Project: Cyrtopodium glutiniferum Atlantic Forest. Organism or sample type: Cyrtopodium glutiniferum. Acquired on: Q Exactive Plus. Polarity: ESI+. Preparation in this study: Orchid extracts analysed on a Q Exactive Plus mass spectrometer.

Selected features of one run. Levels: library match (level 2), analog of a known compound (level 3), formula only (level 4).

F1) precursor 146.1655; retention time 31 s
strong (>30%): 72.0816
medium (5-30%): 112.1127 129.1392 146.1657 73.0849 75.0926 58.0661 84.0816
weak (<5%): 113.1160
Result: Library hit: spermidine; C7H19N3; [M+H]+; NCCCCNCCCN.
Peaks: 146.1657 precursor; 129.1392 C7H17N2+; 75.0926 C3H11N2+; 72.0816 C4H10N+ from *CCCCN; 58.0661 C3H8N+

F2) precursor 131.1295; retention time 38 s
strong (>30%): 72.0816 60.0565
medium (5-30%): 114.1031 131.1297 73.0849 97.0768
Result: Level 2: Agmatine | C5H14N4 | [M+H]+ | N=C(N)NCCCCN.
Peaks: 131.1297 precursor; 114.1031 C5H12N3+; 72.0816 C4H10N+ from *CCCCN

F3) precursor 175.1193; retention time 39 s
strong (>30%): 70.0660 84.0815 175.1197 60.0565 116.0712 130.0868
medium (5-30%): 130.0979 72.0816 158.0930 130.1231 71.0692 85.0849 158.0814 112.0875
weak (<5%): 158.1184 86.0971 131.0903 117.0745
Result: Arginine, NC(N)=NCCCC(N)C(=O)O; C6H14N4O2, [M+H]+. No standard was run.
Peaks: 175.1197 precursor; 158.0930 C6H12N3O2+; 130.0979 C5H12N3O+; 116.0712 C5H10NO2+ from *CCCC(N)C(=O)O; 112.0875 C5H10N3+; 86.0971 C5H12N+; 84.0815 C5H10N+; 72.0816 C4H10N+; 70.0660 C4H8N+
Chance of each structure for C6H14N4O2 [M+H]+: Arginine, NC(N)=NCCCC(N)C(=O)O: 0.92; not listed: 0.08

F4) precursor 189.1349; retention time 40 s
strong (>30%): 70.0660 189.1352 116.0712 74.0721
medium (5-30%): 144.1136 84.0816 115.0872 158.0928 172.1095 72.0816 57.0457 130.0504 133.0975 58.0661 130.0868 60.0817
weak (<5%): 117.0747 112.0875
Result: Level 2: Targinine | C7H16N4O2 | [M+H]+ | CN=C(N)NCCCC(N)C(=O)O.
Peaks: 189.1352 precursor; 172.1095 C7H14N3O2+; 158.0928 C6H12N3O2+; 144.1136 C6H14N3O+; 133.0975 C5H13N2O2+ from *NCCCC(N)C(=O)O; 116.0712 C5H10NO2+ from *CCCC(N)C(=O)O; 115.0872 C5H11N2O+; 112.0875 C5H10N3+; 72.0816 C4H10N+; 70.0660 C4H8N+; 57.0457 C2H5N2+

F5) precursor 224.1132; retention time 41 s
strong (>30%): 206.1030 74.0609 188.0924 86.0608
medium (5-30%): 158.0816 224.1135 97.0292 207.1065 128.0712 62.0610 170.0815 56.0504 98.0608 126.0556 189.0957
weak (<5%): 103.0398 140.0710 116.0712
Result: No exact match. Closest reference: a known compound, CC(NC(C=O)C(O)C(O)C(O)CO)C(O)O ([M+H]+ 254.1234), shifted by -30.0106 (-CH2O). That gives C8H17NO6 ([M+H]+). The scaffold is a hypothesis.
Peaks: 224.1135 precursor; 206.1030 C8H16NO5+; 188.0924 C8H14NO4+; 170.0815 C8H12NO3+; 158.0816 C7H12NO3+; 140.0710 C7H10NO2+; 128.0712 C6H10NO2+; 126.0556 C6H8NO2+; 116.0712 C5H10NO2+; 103.0398 C4H7O3+; 98.0608 C5H8NO+; 97.0292 C5H5O2+; 86.0608 C4H8NO+; 74.0609 C3H8NO+; 62.0610 C2H8NO+

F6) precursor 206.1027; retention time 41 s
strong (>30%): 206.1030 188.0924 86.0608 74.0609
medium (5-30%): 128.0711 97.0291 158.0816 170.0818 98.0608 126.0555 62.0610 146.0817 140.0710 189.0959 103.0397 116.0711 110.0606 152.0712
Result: Composition C8H16NO5+; not identified further. May be an in-source fragment of F5.
Peaks: 206.1030 precursor; 188.0924 C8H14NO4+; 170.0818 C8H12NO3+; 158.0816 C7H12NO3+; 152.0712 C8H10NO2+; 146.0817 C6H12NO3+; 140.0710 C7H10NO2+; 128.0711 C6H10NO2+; 126.0555 C6H8NO2+; 116.0711 C5H10NO2+; 110.0606 C6H8NO+; 103.0397 C4H7O3+; 98.0608 C5H8NO+; 97.0291 C5H5O2+; 86.0608 C4H8NO+; 74.0609 C3H8NO+; 62.0610 C2H8NO+

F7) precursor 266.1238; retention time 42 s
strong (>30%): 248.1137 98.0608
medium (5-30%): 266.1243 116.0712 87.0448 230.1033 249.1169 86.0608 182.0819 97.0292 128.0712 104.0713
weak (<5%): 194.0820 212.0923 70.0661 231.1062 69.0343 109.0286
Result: C10H20NO7+; most likely C10H19NO7 as [M+H]+. No structure assigned.
Peaks: 266.1243 precursor; 248.1137 C10H18NO6+; 230.1033 C10H16NO5+; 212.0923 C10H14NO4+; 194.0820 C10H12NO3+; 182.0819 C9H12NO3+; 128.0712 C6H10NO2+; 116.0712 C5H10NO2+; 104.0713 C4H10NO2+; 98.0608 C5H8NO+; 97.0292 C5H5O2+; 87.0448 C4H7O2+; 86.0608 C4H8NO+; 70.0661 C4H8N+
Chance of each structure for C10H19NO7 [M+H]+: 1-[(3-carboxypropyl)amino]-1-deoxy-fructofuranose, O=C(O)CCCNCC1(O)OC(CO)C(O)C1O: 0.27; O=C(O)CCCNCC1(O)OCC(O)C(O)C1O: 0.09; O=C(O)CCCNC1C(O)OC(CO)C(O)C1O: 0.06; O=C(O)CCCNCC(=O)C(O)C(O)C(O)CO: 0.04; O=C(O)CCCNCC1OC(O)(CO)C(O)C1O: 0.03; not listed: 0.51

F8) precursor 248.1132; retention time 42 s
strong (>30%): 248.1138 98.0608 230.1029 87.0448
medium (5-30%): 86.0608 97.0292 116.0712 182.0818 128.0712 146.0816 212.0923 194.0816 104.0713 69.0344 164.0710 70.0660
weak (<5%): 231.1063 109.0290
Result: Composition C10H18NO6+; not identified further.
Peaks: 248.1138 precursor; 230.1029 C10H16NO5+; 212.0923 C10H14NO4+; 194.0816 C10H12NO3+; 182.0818 C9H12NO3+; 164.0710 C9H10NO2+; 146.0816 C6H12NO3+; 128.0712 C6H10NO2+; 116.0712 C5H10NO2+; 109.0290 C6H5O2+; 104.0713 C4H10NO2+; 98.0608 C5H8NO+; 97.0292 C5H5O2+; 87.0448 C4H7O2+; 86.0608 C4H8NO+; 70.0660 C4H8N+; 69.0344 C4H5O+

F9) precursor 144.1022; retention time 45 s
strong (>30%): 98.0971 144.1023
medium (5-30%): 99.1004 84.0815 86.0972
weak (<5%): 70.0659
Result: Composition C7H14NO2+; not identified further.
Peaks: 144.1023 precursor; 98.0971 C6H12N+; 86.0972 C5H12N+; 84.0815 C5H10N+

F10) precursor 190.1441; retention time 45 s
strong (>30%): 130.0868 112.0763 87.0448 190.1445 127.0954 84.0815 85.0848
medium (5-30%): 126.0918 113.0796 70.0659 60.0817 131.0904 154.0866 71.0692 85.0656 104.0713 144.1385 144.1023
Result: C9H20NO3+; most likely C9H19NO3 as [M+H]+. No structure assigned.
Peaks: 190.1445 precursor; 144.1385 C8H18NO+; 144.1023 C7H14NO2+; 130.0868 C6H12NO2+; 126.0918 C7H12NO+; 112.0763 C6H10NO+; 104.0713 C4H10NO2+; 87.0448 C4H7O2+; 85.0656 C5H9O+; 84.0815 C5H10N+; 70.0659 C4H8N+; 60.0817 C3H10N+

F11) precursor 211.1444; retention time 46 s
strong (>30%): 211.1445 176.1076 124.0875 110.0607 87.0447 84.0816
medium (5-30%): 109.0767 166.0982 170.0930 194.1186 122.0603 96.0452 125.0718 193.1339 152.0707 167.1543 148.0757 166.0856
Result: Composition C11H19N2O2+; not identified further.
Peaks: 211.1445 precursor; 194.1186 C11H16NO2+; 193.1339 C11H17N2O+; 176.1076 C11H14NO+; 167.1543 C10H19N2+; 152.0707 C8H10NO2+; 148.0757 C9H10NO+; 125.0718 C6H9N2O+; 122.0603 C7H8NO+; 110.0607 C6H8NO+; 109.0767 C6H9N2+; 96.0452 C5H6NO+; 87.0447 C4H7O2+; 84.0816 C5H10N+

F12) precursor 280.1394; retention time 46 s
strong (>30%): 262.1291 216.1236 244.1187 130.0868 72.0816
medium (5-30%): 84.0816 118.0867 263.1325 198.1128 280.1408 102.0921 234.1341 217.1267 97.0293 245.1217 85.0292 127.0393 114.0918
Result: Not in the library, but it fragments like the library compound (CC(C)(C)C(N)C(=O)OCC(=O)C(O)C(O)C(O)CO) offset by -14.0157 = -CH2. So [M+H]+ of C11H21NO7. The link is tentative.
Peaks: 280.1408 precursor; 262.1291 C11H20NO6+; 244.1187 C11H18NO5+; 234.1341 C10H20NO5+; 216.1236 C10H18NO4+; 198.1128 C10H16NO3+; 130.0868 C6H12NO2+; 118.0867 C5H12NO2+; 114.0918 C6H12NO+; 102.0921 C5H12NO+; 97.0293 C5H5O2+; 85.0292 C4H5O2+; 84.0816 C5H10N+; 72.0816 C4H10N+

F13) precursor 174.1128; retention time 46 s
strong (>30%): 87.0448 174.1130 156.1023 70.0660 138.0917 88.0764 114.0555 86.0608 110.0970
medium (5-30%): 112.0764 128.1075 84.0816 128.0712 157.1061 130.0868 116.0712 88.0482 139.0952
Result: C8H16NO3+; most likely C8H15NO3 as [M+H]+. No structure assigned.
Peaks: 174.1130 precursor; 156.1023 C8H14NO2+; 138.0917 C8H12NO+; 130.0868 C6H12NO2+; 128.1075 C7H14NO+; 128.0712 C6H10NO2+; 116.0712 C5H10NO2+; 114.0555 C5H8NO2+; 112.0764 C6H10NO+; 110.0970 C7H12N+; 88.0764 C4H10NO+; 87.0448 C4H7O2+; 86.0608 C4H8NO+; 84.0816 C5H10N+; 70.0660 C4H8N+

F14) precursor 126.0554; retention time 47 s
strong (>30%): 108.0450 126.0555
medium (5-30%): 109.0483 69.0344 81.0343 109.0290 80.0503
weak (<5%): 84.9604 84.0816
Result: Composition C6H8NO2+; not identified further.
Peaks: 126.0555 precursor; 109.0290 C6H5O2+; 108.0450 C6H6NO+; 81.0343 C5H5O+; 80.0503 C5H6N+; 69.0344 C4H5O+

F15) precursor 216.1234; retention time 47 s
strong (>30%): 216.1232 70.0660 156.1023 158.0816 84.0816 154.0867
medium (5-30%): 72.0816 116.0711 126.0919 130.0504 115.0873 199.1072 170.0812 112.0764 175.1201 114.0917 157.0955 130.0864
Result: Composition C10H18NO4+; not identified further.
Peaks: 216.1232 precursor; 170.0812 C8H12NO3+; 158.0816 C7H12NO3+; 156.1023 C8H14NO2+; 154.0867 C8H12NO2+; 130.0864 C6H12NO2+; 130.0504 C5H8NO3+; 126.0919 C7H12NO+; 116.0711 C5H10NO2+; 114.0917 C6H12NO+; 112.0764 C6H10NO+; 84.0816 C5H10N+; 72.0816 C4H10N+; 70.0660 C4H8N+

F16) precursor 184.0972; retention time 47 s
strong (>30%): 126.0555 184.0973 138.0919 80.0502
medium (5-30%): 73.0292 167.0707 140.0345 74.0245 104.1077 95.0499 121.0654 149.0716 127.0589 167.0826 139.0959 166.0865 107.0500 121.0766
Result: Composition C9H14NO3+; not identified further.
Peaks: 184.0973 precursor; 167.0707 C9H11O3+; 166.0865 C9H12NO2+; 140.0345 C6H6NO3+; 138.0919 C8H12NO+; 126.0555 C6H8NO2+; 121.0654 C8H9O+; 107.0500 C7H7O+; 95.0499 C6H7O+; 80.0502 C5H6N+; 74.0245 C2H4NO2+; 73.0292 C3H5O2+

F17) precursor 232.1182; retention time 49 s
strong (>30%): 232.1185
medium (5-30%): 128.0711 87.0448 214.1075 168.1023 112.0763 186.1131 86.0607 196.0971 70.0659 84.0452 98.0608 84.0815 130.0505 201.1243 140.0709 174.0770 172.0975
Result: Composition C10H18NO5+; not identified further.
Peaks: 232.1185 precursor; 196.0971 C10H14NO3+; 186.1131 C9H16NO3+; 174.0770 C7H12NO4+; 172.0975 C8H14NO3+; 168.1023 C9H14NO2+; 140.0709 C7H10NO2+; 130.0505 C5H8NO3+; 128.0711 C6H10NO2+; 112.0763 C6H10NO+; 98.0608 C5H8NO+; 87.0448 C4H7O2+; 86.0607 C4H8NO+; 84.0815 C5H10N+; 84.0452 C4H6NO+; 70.0659 C4H8N+

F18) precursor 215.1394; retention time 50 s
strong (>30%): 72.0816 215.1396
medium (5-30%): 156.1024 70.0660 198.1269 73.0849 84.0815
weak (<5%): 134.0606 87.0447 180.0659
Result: C10H19N2O3+; most likely C10H18N2O3 as [M+H]+. No structure assigned.
Peaks: 215.1396 precursor; 156.1024 C8H14NO2+; 134.0606 C8H8NO+; 87.0447 C4H7O2+; 84.0815 C5H10N+; 72.0816 C4H10N+; 70.0660 C4H8N+

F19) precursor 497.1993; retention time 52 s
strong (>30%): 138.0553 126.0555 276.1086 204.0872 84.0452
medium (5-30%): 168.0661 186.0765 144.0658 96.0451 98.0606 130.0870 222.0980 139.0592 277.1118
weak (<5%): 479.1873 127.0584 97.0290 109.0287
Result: Neutral formula C19H32N2O13 ([M+H]+); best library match (NAG)(NAM)-None, SMILES CC(=O)NC1C(OC2C(CO)OC(O)C(NC(C)=O)C2OC(C)C(=O)O)OC(CO)C(O)C1O.
Peaks: 276.1086 C11H18NO7+ from *C1C(CO)OC(O)C(NC(C)=O)C1OC(C)C(=O)O; 204.0872 C8H14NO5+ HexNAc oxonium; 186.0765 C8H12NO4+; 168.0661 C8H10NO3+; 144.0658 C6H10NO3+; 138.0553 C7H8NO2+; 126.0555 C6H8NO2+; 98.0606 C5H8NO+; 84.0452 C4H6NO+

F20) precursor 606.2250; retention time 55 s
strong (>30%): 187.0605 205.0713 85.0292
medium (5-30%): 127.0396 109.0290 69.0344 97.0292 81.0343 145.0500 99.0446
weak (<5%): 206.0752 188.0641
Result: C22H40NO18+; most likely C22H36O18 as [M+NH4]+. No structure assigned.
Peaks: 205.0713 C8H13O6+; 187.0605 C8H11O5+; 145.0500 C6H9O4+; 127.0396 C6H7O3+; 109.0290 C6H5O2+; 99.0446 C5H7O2+; 97.0292 C5H5O2+; 85.0292 C4H5O2+; 81.0343 C5H5O+; 69.0344 C4H5O+

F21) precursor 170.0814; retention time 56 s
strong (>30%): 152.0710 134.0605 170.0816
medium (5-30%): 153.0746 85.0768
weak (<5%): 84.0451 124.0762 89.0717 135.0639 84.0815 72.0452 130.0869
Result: Composition C8H12NO3+; not identified further. Class: Pyridines and derivatives.
Peaks: 170.0816 precursor; 152.0710 C8H10NO2+; 134.0605 C8H8NO+; 124.0762 C7H10NO+; 84.0451 C4H6NO+

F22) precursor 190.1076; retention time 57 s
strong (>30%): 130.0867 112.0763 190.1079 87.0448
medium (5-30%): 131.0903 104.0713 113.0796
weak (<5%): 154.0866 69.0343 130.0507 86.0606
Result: Composition C8H16NO4+; not identified further.
Peaks: 190.1079 precursor; 154.0866 C8H12NO2+; 130.0867 C6H12NO2+; 112.0763 C6H10NO+; 104.0713 C4H10NO2+; 87.0448 C4H7O2+; 69.0343 C4H5O+

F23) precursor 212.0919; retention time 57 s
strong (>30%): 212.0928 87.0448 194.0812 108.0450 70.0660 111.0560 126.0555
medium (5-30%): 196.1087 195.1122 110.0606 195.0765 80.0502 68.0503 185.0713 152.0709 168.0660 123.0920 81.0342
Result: Composition C10H14NO4+; not identified further.
Peaks: 212.0928 precursor; 168.0660 C8H10NO3+; 152.0709 C8H10NO2+; 126.0555 C6H8NO2+; 110.0606 C6H8NO+; 108.0450 C6H6NO+; 87.0448 C4H7O2+; 81.0342 C5H5O+; 80.0502 C5H6N+; 70.0660 C4H8N+; 68.0503 C4H6N+
Chance of each structure for C10H13NO4 [M+H]+: 4-[2-formyl-5-(hydroxymethyl)pyrrol-1-yl]butanoic acid, O=Cc1ccc(CO)n1CCCC(=O)O: 0.19; not listed: 0.81

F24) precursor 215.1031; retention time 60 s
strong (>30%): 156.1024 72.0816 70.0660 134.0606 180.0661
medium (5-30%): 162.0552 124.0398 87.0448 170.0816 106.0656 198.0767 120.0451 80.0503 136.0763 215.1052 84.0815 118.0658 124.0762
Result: Composition C9H15N2O4+; not identified further.
Peaks: 215.1052 precursor; 198.0767 C9H12NO4+; 180.0661 C9H10NO3+; 170.0816 C8H12NO3+; 162.0552 C9H8NO2+; 156.1024 C8H14NO2+; 136.0763 C8H10NO+; 134.0606 C8H8NO+; 124.0762 C7H10NO+; 124.0398 C6H6NO2+; 120.0451 C7H6NO+; 118.0658 C8H8N+; 106.0656 C7H8N+; 87.0448 C4H7O2+; 84.0815 C5H10N+; 80.0503 C5H6N+; 72.0816 C4H10N+; 70.0660 C4H8N+

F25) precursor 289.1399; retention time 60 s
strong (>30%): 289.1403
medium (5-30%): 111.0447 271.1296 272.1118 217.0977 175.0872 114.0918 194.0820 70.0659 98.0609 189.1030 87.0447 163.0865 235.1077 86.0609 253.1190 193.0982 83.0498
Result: Composition C12H21N2O6+; not identified further.
Peaks: 289.1403 precursor; 271.1296 C12H19N2O5+; 253.1190 C12H17N2O4+; 217.0977 C12H13N2O2+; 194.0820 C10H12NO3+; 193.0982 C10H13N2O2+; 189.1030 C11H13N2O+; 175.0872 C10H11N2O+; 163.0865 C9H11N2O+; 114.0918 C6H12NO+; 111.0447 C6H7O2+; 98.0609 C5H8NO+; 87.0447 C4H7O2+; 86.0609 C4H8NO+; 83.0498 C5H7O+; 70.0659 C4H8N+

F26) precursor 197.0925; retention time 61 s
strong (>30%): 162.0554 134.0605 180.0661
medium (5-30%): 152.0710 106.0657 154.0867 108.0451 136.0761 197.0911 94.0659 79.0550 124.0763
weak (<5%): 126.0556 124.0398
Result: Composition C9H13N2O3+; not identified further.
Peaks: 197.0911 precursor; 180.0661 C9H10NO3+; 162.0554 C9H8NO2+; 154.0867 C8H12NO2+; 152.0710 C8H10NO2+; 136.0761 C8H10NO+; 134.0605 C8H8NO+; 126.0556 C6H8NO2+; 124.0763 C7H10NO+; 124.0398 C6H6NO2+; 108.0451 C6H6NO+; 106.0657 C7H8N+; 94.0659 C6H8N+; 79.0550 C6H7+

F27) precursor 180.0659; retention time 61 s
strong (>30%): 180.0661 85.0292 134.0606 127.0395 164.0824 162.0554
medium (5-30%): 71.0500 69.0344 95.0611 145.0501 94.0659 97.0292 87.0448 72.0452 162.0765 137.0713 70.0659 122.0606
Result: Formula only (level 4): ion C9H10NO3+; adduct uncertain. Possibly an in-source product of F24.
Peaks: 180.0661 precursor; 162.0554 C9H8NO2+; 134.0606 C8H8NO+; 127.0395 C6H7O3+; 122.0606 C7H8NO+; 97.0292 C5H5O2+; 94.0659 C6H8N+; 87.0448 C4H7O2+; 85.0292 C4H5O2+; 72.0452 C3H6NO+; 71.0500 C4H7O+; 69.0344 C4H5O+

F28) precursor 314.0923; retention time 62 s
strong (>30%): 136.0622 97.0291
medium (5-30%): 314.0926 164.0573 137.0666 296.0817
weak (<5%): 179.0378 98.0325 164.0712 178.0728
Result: Formula C11H15N5O4S, ion [M+H]+. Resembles 5'-Deoxy-5'-(methylsulfinyl)adenosine (CS(=O)CC1OC(n2cnc3c(N)ncnc32)C(O)C1O) but not peak for peak; possibly an isomer.
Peaks: 314.0926 precursor; 178.0728 C7H8N5O+; 164.0573 C6H6N5O+; 136.0622 C5H6N5+; 97.0291 C5H5O2+

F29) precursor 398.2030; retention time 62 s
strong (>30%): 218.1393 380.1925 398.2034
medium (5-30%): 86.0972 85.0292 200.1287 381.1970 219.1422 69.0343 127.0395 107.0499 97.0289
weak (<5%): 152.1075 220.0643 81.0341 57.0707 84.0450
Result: Composition C16H32NO10+; not identified further.
Peaks: 398.2034 precursor; 380.1925 C16H30NO9+; 218.1393 C10H20NO4+; 200.1287 C10H18NO3+; 152.1075 C9H14NO+; 127.0395 C6H7O3+; 107.0499 C7H7O+; 97.0289 C5H5O2+; 86.0972 C5H12N+; 85.0292 C4H5O2+; 69.0343 C4H5O+
